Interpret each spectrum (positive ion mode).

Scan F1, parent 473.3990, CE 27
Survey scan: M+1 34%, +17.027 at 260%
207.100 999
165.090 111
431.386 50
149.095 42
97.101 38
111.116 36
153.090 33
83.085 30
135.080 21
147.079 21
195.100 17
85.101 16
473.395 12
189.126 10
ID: Level 2: alpha-TOCHOPHERYL ACETATE | C31H52O3 | [M+H]+ | CC(=O)Oc1c(C)c(C)c2c(c1C)CCC(C)(CCCC(C)CCCC(C)CCCC(C)C)O2 Chain, branch and double-bond positions are not determined. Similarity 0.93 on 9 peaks. It comes off at 867 s.

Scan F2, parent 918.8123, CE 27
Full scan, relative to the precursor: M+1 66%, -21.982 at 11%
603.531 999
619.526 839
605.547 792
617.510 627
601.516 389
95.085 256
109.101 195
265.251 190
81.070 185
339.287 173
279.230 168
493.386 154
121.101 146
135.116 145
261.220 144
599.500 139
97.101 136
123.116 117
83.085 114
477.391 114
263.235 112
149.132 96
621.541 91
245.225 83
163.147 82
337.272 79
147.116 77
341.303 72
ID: Ion C57H108NO7+, likely [M+NH4]+ of C57H104O7; structure open. Class: Glycerolipids. It comes off at 870 s.

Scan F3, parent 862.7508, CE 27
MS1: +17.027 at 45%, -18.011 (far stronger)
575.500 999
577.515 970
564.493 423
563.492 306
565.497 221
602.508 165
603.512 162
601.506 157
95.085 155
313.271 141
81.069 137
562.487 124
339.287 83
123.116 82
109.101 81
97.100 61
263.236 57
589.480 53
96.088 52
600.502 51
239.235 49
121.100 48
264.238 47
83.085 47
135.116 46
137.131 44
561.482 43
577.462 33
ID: Ion formula C53H100NO7+; adduct and structure open. It comes off at 867 s.

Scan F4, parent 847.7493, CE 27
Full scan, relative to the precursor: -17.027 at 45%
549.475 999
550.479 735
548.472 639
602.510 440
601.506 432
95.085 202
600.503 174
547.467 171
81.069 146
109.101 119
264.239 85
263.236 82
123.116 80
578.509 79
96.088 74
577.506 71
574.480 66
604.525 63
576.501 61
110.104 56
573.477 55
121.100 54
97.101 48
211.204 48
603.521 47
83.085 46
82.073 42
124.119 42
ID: Ion formula C52H99N2O6+; adduct and structure open. This ion alone may not settle the call. It comes off at 868 s.

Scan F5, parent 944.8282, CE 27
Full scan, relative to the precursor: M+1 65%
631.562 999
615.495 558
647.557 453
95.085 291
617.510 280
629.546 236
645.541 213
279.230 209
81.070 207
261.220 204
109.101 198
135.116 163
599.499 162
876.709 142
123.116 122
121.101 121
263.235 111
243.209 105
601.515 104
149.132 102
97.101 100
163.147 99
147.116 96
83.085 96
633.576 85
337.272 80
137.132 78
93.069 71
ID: Peaks explained: 647.557 C41H75O5+, 631.562 C41H75O4+, 615.495 C39H67O5+, 95.085 C7H11+. Ion formula probably C59H110NO7+. It comes off at 870 s.

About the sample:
Source: Helicoverpa armigera
MS platform: Thermo Fusion Tribrid Orbitrap
Study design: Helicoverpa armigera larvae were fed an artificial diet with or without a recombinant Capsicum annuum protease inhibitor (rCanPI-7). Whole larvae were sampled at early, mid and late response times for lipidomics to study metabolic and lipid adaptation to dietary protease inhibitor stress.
Time: early response (0.5-6 h)
Treatment: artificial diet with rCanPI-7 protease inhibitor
Medium: artificial diet
Material: whole larvae
Method: positive mode
Title: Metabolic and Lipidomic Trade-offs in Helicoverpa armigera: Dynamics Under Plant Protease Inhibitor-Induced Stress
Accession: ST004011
